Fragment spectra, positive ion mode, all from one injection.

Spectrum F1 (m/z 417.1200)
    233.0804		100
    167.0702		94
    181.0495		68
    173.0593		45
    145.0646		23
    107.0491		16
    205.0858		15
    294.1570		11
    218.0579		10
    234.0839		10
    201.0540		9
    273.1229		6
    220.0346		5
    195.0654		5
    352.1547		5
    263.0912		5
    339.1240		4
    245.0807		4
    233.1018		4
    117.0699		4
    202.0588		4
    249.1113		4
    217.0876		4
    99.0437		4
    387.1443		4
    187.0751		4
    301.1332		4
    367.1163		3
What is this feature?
Unknown. It comes off at 3.0 min.

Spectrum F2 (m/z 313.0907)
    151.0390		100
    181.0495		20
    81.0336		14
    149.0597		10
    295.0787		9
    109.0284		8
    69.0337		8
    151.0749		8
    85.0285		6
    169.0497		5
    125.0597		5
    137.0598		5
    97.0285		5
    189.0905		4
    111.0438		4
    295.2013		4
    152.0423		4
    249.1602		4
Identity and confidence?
Composition C14H17O8+; not identified further. It comes off at 3.0 min.
Peaks: m/z 69.0337 C4H5O+ | m/z 81.0336 C5H5O+ | m/z 85.0285 C4H5O2+ | m/z 97.0285 C5H5O2+ | m/z 109.0284 C6H5O2+ | m/z 125.0597 C7H9O2+ | m/z 137.0598 C8H9O2+ | m/z 149.0597 C9H9O2+ | m/z 151.0390 C8H7O3+ | m/z 151.0749 C9H11O2+ | m/z 169.0497 C8H9O4+ | m/z 181.0495 C9H9O4+ | m/z 189.0905 C12H13O2+

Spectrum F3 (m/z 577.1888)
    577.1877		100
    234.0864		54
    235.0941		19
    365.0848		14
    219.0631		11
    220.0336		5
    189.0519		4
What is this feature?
C26H34NaO13+; most likely C26H34O13 as [M+Na]+. No structure assigned. Class: Tannins. It comes off at 3.1 min.
Ranked candidates for C26H34O13 [M+Na]+: COc1cc(C(=O)OCC2OC(Oc3c(OC)cc(CCCO)cc3OC)C(O)C(O)C2O)cc(OC)c1O (in silico), p=20% | other, p=80%
Peaks: m/z 189.0519 C9H10NaO3+ | m/z 219.0631 C10H12NaO4+ | m/z 234.0864 C11H15NaO4+• | m/z 235.0941 C11H16NaO4+ | m/z 365.0848 C15H18NaO9+ | m/z 577.1877 precursor

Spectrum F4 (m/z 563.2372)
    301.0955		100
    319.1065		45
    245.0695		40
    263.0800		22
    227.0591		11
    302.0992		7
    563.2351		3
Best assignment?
No annotation. It comes off at 3.1 min.

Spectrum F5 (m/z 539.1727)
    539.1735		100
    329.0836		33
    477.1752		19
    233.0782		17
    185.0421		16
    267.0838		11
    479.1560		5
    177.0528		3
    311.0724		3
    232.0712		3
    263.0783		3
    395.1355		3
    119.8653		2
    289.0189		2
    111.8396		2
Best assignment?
C23H32NaO13+; most likely C23H32O13 as [M+Na]+. No structure assigned. Class: Saccharolipids. It comes off at 3.2 min.
Ranked candidates for C23H32O13 [M+Na]+: COc1cc(C=CCO)cc(OC)c1OC1OC(COC(=O)CC(C)(O)CC(=O)O)C(O)C(O)C1O, p=44% | COC(=O)CCc1ccc(OC)cc1OC1OC(COC(=O)CC(C)(O)CC(=O)O)C(O)C(O)C1O, p=5% | other, p=51%
Peaks: m/z 177.0528 C8H10NaO3+ | m/z 185.0421 C6H10NaO5+ | m/z 233.0782 C11H14NaO4+ | m/z 267.0838 C11H16NaO6+ | m/z 289.0189 C10H9O10+ | m/z 329.0836 C12H18NaO9+ | m/z 479.1560 C23H27O11+ | m/z 539.1735 precursor

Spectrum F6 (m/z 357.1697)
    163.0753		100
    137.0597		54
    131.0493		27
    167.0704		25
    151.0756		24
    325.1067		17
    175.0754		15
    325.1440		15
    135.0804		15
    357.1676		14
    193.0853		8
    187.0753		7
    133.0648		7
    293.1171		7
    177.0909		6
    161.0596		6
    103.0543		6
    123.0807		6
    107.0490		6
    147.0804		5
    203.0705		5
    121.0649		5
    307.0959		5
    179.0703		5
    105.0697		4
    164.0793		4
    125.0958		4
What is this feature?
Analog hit: Secoisolariciresinol | COc1cc(CC(CO)C(CO)Cc2ccc(O)c(OC)c2)ccc1O | [M+H-2H2O]+ | delta +30.0106 | +CH2O. Ion formula C21H25O5+. Treat the relationship as a lead only. It comes off at 3.2 min.
Peaks: m/z 103.0543 C8H7+ | m/z 105.0697 C8H9+ | m/z 107.0490 C7H7O+ | m/z 121.0649 C8H9O+ | m/z 131.0493 C9H7O+ | m/z 133.0648 C9H9O+ | m/z 137.0597 C8H9O2+ | m/z 147.0804 C10H11O+ | m/z 151.0756 C9H11O2+ | m/z 161.0596 C10H9O2+ | m/z 163.0753 C10H11O2+ | m/z 167.0704 C9H11O3+ | m/z 175.0754 C11H11O2+ | m/z 177.0909 C11H13O2+ | m/z 179.0703 C10H11O3+ | m/z 187.0753 C12H11O2+ | m/z 193.0853 C11H13O3+ | m/z 293.1171 C19H17O3+ | m/z 325.1440 C20H21O4+ | m/z 357.1676 precursor

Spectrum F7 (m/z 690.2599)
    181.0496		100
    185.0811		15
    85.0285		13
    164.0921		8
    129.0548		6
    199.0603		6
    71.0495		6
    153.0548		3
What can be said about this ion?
C30H44NO17+; most likely C30H40O17 as [M+NH4]+. No structure assigned. It comes off at 3.2 min.
Ranked candidates for C30H40O17 [M+NH4]+: COc1cc(OC)c(OC2OC(COC(=O)c3cc(OC)c(OC4OC(C)C(O)C(O)C4O)c(OC)c3)C(O)C(O)C2O)c(OC)c1 (in silico), p=7% | COc1cc(OC2OC(COC(=O)c3cc(OC)c(OC4OC(C)C(O)C(O)C4O)c(OC)c3)C(O)C(O)C2O)cc(OC)c1OC (in silico), p=6% | other, p=87%
Peaks: m/z 71.0495 C4H7O+ | m/z 85.0285 C4H5O2+ | m/z 129.0548 C6H9O3+ | m/z 164.0921 C6H14NO4+ | m/z 181.0496 C9H9O4+ | m/z 185.0811 C9H13O4+ | m/z 199.0603 C9H11O5+

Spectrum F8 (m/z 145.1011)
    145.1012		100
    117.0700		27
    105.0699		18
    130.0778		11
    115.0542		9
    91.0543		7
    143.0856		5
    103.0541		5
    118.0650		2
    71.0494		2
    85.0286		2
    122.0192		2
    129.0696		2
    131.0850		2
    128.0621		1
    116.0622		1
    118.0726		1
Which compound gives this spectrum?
Composition C11H13+; not identified further. It comes off at 3.2 min.
Peaks: m/z 91.0543 C7H7+ | m/z 103.0541 C8H7+ | m/z 105.0699 C8H9+ | m/z 115.0542 C9H7+ | m/z 117.0700 C9H9+ | m/z 129.0696 C10H9+ | m/z 130.0778 C10H10+• | m/z 131.0850 C10H11+ | m/z 145.1012 precursor

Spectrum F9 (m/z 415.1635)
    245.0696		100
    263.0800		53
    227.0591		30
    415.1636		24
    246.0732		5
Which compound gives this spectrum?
Unknown. It comes off at 3.2 min.

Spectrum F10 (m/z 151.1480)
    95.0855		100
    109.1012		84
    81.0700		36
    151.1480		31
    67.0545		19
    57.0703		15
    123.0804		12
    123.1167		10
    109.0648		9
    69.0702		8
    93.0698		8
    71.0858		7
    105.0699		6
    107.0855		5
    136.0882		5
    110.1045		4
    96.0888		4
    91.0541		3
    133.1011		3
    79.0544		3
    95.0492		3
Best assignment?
Composition C11H19+; not identified further. It comes off at 3.2 min.
Peaks: m/z 57.0703 C4H9+ | m/z 67.0545 C5H7+ | m/z 69.0702 C5H9+ | m/z 71.0858 C5H11+ | m/z 81.0700 C6H9+ | m/z 93.0698 C7H9+ | m/z 95.0855 C7H11+ | m/z 107.0855 C8H11+ | m/z 109.1012 C8H13+ | m/z 123.1167 C9H15+ | m/z 151.1480 precursor

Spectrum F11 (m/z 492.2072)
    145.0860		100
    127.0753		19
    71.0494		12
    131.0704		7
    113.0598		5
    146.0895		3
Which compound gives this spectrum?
C21H34NO12+; most likely C21H30O12 as [M+NH4]+. No structure assigned. It comes off at 3.3 min.
Peaks: m/z 71.0494 C4H7O+ | m/z 113.0598 C6H9O2+ | m/z 127.0753 C7H11O2+ | m/z 131.0704 C6H11O3+ | m/z 145.0860 C7H13O3+

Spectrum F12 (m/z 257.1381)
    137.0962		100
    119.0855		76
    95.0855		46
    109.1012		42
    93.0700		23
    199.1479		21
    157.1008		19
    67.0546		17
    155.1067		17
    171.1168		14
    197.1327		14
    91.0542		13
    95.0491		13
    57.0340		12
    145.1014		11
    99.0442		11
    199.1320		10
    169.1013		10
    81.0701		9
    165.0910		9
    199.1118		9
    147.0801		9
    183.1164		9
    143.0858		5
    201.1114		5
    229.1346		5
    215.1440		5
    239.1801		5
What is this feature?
Composition C13H21O5+; not identified further. It comes off at 3.3 min.
Peaks: m/z 57.0340 C3H5O+ | m/z 67.0546 C5H7+ | m/z 81.0701 C6H9+ | m/z 91.0542 C7H7+ | m/z 93.0700 C7H9+ | m/z 95.0491 C6H7O+ | m/z 95.0855 C7H11+ | m/z 99.0442 C5H7O2+ | m/z 109.1012 C8H13+ | m/z 119.0855 C9H11+ | m/z 137.0962 C9H13O+ | m/z 143.0858 C11H11+ | m/z 145.1014 C11H13+ | m/z 147.0801 C10H11O+ | m/z 155.1067 C9H15O2+ | m/z 157.1008 C12H13+ | m/z 165.0910 C10H13O2+ | m/z 199.1320 C11H19O3+ | m/z 201.1114 C10H17O4+

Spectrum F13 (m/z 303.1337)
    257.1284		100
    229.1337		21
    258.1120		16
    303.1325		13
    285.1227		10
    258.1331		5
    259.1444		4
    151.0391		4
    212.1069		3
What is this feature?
C16H19N2O4+; most likely C16H18N2O4 as [M+H]+. No structure assigned. It comes off at 3.3 min.
Ranked candidates for C16H18N2O4 [M+H]+: C=CC1=C(C)C(=CC2=C(C)C(CCC(=O)O)C(=O)N2)NC1=O, p=10% | CCC1=C(C)C(=O)NC1=CC1=NC(=O)C(CCC(=O)O)=C1C (in silico), p=7% | other, p=83%
Peaks: m/z 229.1337 C14H17N2O+ | m/z 257.1284 C15H17N2O2+ | m/z 258.1120 C15H16NO3+ | m/z 285.1227 C16H17N2O3+ | m/z 303.1325 precursor

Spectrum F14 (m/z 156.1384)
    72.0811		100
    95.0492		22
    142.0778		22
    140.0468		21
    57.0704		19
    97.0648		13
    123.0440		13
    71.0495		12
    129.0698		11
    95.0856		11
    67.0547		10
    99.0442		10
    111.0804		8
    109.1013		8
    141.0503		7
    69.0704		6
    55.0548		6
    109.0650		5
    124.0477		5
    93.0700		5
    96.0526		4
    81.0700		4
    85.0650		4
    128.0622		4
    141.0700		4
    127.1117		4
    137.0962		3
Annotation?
Composition C9H18NO+; not identified further. It comes off at 3.4 min.
Peaks: m/z 55.0548 C4H7+ | m/z 57.0704 C4H9+ | m/z 67.0547 C5H7+ | m/z 69.0704 C5H9+ | m/z 71.0495 C4H7O+ | m/z 72.0811 C4H10N+ | m/z 81.0700 C6H9+ | m/z 93.0700 C7H9+ | m/z 95.0856 C7H11+ | m/z 97.0648 C6H9O+ | m/z 109.1013 C8H13+ | m/z 111.0804 C7H11O+

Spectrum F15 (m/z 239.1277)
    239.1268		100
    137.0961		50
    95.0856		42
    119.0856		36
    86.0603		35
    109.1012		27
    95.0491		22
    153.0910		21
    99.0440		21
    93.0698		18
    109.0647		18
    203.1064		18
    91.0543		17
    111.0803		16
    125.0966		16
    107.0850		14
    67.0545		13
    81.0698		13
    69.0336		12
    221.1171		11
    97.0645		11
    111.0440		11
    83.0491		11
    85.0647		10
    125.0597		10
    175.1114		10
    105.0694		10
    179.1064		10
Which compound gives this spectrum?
Composition C13H19O4+; not identified further. It comes off at 3.4 min.
Peaks: m/z 67.0545 C5H7+ | m/z 69.0336 C4H5O+ | m/z 81.0698 C6H9+ | m/z 83.0491 C5H7O+ | m/z 85.0647 C5H9O+ | m/z 91.0543 C7H7+ | m/z 93.0698 C7H9+ | m/z 95.0491 C6H7O+ | m/z 95.0856 C7H11+ | m/z 97.0645 C6H9O+ | m/z 99.0440 C5H7O2+ | m/z 105.0694 C8H9+ | m/z 107.0850 C8H11+ | m/z 109.0647 C7H9O+ | m/z 109.1012 C8H13+ | m/z 111.0440 C6H7O2+ | m/z 111.0803 C7H11O+ | m/z 119.0856 C9H11+ | m/z 125.0597 C7H9O2+ | m/z 137.0961 C9H13O+ | m/z 153.0910 C9H13O2+ | m/z 175.1114 C12H15O+ | m/z 179.1064 C11H15O2+ | m/z 203.1064 C13H15O2+ | m/z 221.1171 C13H17O3+ | m/z 239.1268 precursor

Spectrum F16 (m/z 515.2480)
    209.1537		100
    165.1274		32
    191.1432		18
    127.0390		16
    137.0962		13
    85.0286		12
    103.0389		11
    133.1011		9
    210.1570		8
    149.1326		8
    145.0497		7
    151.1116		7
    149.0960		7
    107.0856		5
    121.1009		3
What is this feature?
Composition C25H39O11+; not identified further. It comes off at 3.4 min.
Peaks: m/z 85.0286 C4H5O2+ | m/z 103.0389 C4H7O3+ | m/z 107.0856 C8H11+ | m/z 127.0390 C6H7O3+ | m/z 137.0962 C9H13O+ | m/z 145.0497 C6H9O4+ | m/z 149.0960 C10H13O+ | m/z 149.1326 C11H17+ | m/z 151.1116 C10H15O+ | m/z 165.1274 C11H17O+ | m/z 191.1432 C13H19O+ | m/z 209.1537 C13H21O2+

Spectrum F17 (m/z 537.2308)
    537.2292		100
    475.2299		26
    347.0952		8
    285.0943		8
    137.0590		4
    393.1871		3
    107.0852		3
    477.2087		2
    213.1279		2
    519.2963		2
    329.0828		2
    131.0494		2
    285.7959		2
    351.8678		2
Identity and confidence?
C25H38NaO11+; most likely C25H38O11 as [M+Na]+. No structure assigned. It comes off at 3.5 min.
Ranked candidates for C25H38O11 [M+Na]+: CC1=CC(=O)CC(C)(C)C1C=CC(C)OC1OC(COC(=O)CC(C)(O)CC(=O)O)C(O)C(O)C1O (in silico), p=15% | other, p=85%
Peaks: m/z 107.0852 C8H11+ | m/z 131.0494 C9H7O+ | m/z 137.0590 C8H9O2+ | m/z 213.1279 C15H17O+ | m/z 285.0943 C11H18NaO7+ | m/z 347.0952 C12H20NaO10+ | m/z 393.1871 C19H30NaO7+ | m/z 475.2299 C24H36NaO8+ | m/z 477.2087 C23H34NaO9+ | m/z 537.2292 precursor

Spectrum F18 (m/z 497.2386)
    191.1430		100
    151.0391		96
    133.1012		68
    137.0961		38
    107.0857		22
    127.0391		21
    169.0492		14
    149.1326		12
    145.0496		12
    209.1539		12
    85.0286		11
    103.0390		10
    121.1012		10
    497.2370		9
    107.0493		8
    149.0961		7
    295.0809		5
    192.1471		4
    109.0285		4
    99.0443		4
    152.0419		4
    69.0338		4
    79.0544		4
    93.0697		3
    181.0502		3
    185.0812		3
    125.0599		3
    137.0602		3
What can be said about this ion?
Composition C25H37O10+; not identified further. It comes off at 3.5 min.
Peaks: m/z 69.0338 C4H5O+ | m/z 85.0286 C4H5O2+ | m/z 99.0443 C5H7O2+ | m/z 103.0390 C4H7O3+ | m/z 107.0493 C7H7O+ | m/z 107.0857 C8H11+ | m/z 109.0285 C6H5O2+ | m/z 127.0391 C6H7O3+ | m/z 137.0961 C9H13O+ | m/z 145.0496 C6H9O4+ | m/z 149.0961 C10H13O+ | m/z 149.1326 C11H17+ | m/z 151.0391 C8H7O3+ | m/z 169.0492 C8H9O4+ | m/z 191.1430 C13H19O+ | m/z 209.1539 C13H21O2+ | m/z 295.0809 C14H15O7+ | m/z 497.2370 precursor

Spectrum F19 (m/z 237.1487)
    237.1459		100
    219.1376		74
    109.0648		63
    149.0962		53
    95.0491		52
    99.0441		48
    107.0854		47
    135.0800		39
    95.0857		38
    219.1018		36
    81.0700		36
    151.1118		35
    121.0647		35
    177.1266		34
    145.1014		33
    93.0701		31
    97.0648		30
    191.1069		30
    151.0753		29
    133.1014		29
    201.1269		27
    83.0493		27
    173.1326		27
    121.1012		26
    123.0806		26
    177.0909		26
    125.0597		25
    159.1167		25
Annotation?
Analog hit: Dihydroartemisinin | CC1CCC2C(C)C(O)OC3OC4(C)CCC1C32OO4 | [M+H-2H2O]+ | delta -12.0000 | -C. That gives C14H21O3+. Treat the relationship as a lead only. It comes off at 3.5 min.
Peaks: m/z 81.0700 C6H9+ | m/z 83.0493 C5H7O+ | m/z 93.0701 C7H9+ | m/z 95.0491 C6H7O+ | m/z 95.0857 C7H11+ | m/z 97.0648 C6H9O+ | m/z 107.0854 C8H11+ | m/z 109.0648 C7H9O+ | m/z 121.0647 C8H9O+ | m/z 125.0597 C7H9O2+ | m/z 145.1014 C11H13+ | m/z 149.0962 C10H13O+ | m/z 151.0753 C9H11O2+ | m/z 151.1118 C10H15O+ | m/z 159.1167 C12H15+ | m/z 173.1326 C13H17+ | m/z 177.1266 C12H17O+ | m/z 191.1069 C12H15O2+ | m/z 201.1269 C14H17O+ | m/z 219.1376 C14H19O2+ | m/z 237.1459 precursor

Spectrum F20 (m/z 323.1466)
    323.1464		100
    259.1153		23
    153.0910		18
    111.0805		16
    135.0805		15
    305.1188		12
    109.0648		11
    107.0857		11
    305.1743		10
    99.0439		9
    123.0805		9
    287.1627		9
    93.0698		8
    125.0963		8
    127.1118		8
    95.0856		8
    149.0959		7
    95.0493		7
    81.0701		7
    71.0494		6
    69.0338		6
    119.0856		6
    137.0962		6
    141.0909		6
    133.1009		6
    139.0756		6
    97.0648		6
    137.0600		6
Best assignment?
Composition C15H24NaO6+; not identified further. This ion alone may not settle the call. It comes off at 3.6 min.
Peaks: m/z 69.0338 C4H5O+ | m/z 71.0494 C4H7O+ | m/z 81.0701 C6H9+ | m/z 93.0698 C7H9+ | m/z 95.0493 C6H7O+ | m/z 95.0856 C7H11+ | m/z 97.0648 C6H9O+ | m/z 99.0439 C5H7O2+ | m/z 107.0857 C8H11+ | m/z 109.0648 C7H9O+ | m/z 111.0805 C7H11O+ | m/z 119.0856 C9H11+ | m/z 127.1118 C8H15O+ | m/z 137.0600 C8H9O2+ | m/z 137.0962 C9H13O+ | m/z 139.0756 C8H11O2+ | m/z 141.0909 C8H13O2+ | m/z 149.0959 C10H13O+ | m/z 153.0910 C9H13O2+ | m/z 259.1153 C10H20NaO6+ | m/z 323.1464 precursor

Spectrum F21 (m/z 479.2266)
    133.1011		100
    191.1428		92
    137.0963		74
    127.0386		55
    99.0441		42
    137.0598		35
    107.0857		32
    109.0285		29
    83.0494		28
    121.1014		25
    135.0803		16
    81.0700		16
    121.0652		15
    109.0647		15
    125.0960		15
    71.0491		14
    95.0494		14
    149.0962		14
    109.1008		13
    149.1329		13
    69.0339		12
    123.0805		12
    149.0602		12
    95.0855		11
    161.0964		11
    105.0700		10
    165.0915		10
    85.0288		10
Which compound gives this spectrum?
Composition C25H35O9+; not identified further. It comes off at 3.6 min.
Peaks: m/z 69.0339 C4H5O+ | m/z 71.0491 C4H7O+ | m/z 81.0700 C6H9+ | m/z 83.0494 C5H7O+ | m/z 85.0288 C4H5O2+ | m/z 95.0494 C6H7O+ | m/z 95.0855 C7H11+ | m/z 99.0441 C5H7O2+ | m/z 105.0700 C8H9+ | m/z 107.0857 C8H11+ | m/z 109.0285 C6H5O2+ | m/z 109.0647 C7H9O+ | m/z 109.1008 C8H13+ | m/z 121.0652 C8H9O+ | m/z 127.0386 C6H7O3+ | m/z 137.0598 C8H9O2+ | m/z 137.0963 C9H13O+ | m/z 149.0602 C9H9O2+ | m/z 149.0962 C10H13O+ | m/z 149.1329 C11H17+ | m/z 161.0964 C11H13O+ | m/z 165.0915 C10H13O2+ | m/z 191.1428 C13H19O+

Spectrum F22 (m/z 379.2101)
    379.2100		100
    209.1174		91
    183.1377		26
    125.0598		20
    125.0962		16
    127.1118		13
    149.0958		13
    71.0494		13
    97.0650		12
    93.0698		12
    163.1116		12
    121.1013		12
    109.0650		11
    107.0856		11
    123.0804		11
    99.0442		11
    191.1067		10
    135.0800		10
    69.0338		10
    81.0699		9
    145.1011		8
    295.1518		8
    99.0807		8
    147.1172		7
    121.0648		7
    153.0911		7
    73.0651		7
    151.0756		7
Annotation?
Formula only (level 4): ion C21H31O6+; adduct uncertain. It comes off at 3.6 min.
Peaks: m/z 69.0338 C4H5O+ | m/z 71.0494 C4H7O+ | m/z 73.0651 C4H9O+ | m/z 81.0699 C6H9+ | m/z 93.0698 C7H9+ | m/z 97.0650 C6H9O+ | m/z 99.0442 C5H7O2+ | m/z 99.0807 C6H11O+ | m/z 107.0856 C8H11+ | m/z 109.0650 C7H9O+ | m/z 121.0648 C8H9O+ | m/z 125.0598 C7H9O2+ | m/z 127.1118 C8H15O+ | m/z 145.1011 C11H13+ | m/z 147.1172 C11H15+ | m/z 149.0958 C10H13O+ | m/z 151.0756 C9H11O2+ | m/z 153.0911 C9H13O2+ | m/z 163.1116 C11H15O+ | m/z 183.1377 C11H19O2+ | m/z 191.1067 C12H15O2+ | m/z 209.1174 C12H17O3+ | m/z 379.2100 precursor

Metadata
Species: Homo sapiens
Acquired on: Q Exactive
This injection: extract: ethanol-water (9:1); material: stool; time: visit 2; treatment: sleep restriction/sleep loss; method: C18 reverse phase, positive mode, Q Exactive
Data set: ONR Primary - Stool
Accession: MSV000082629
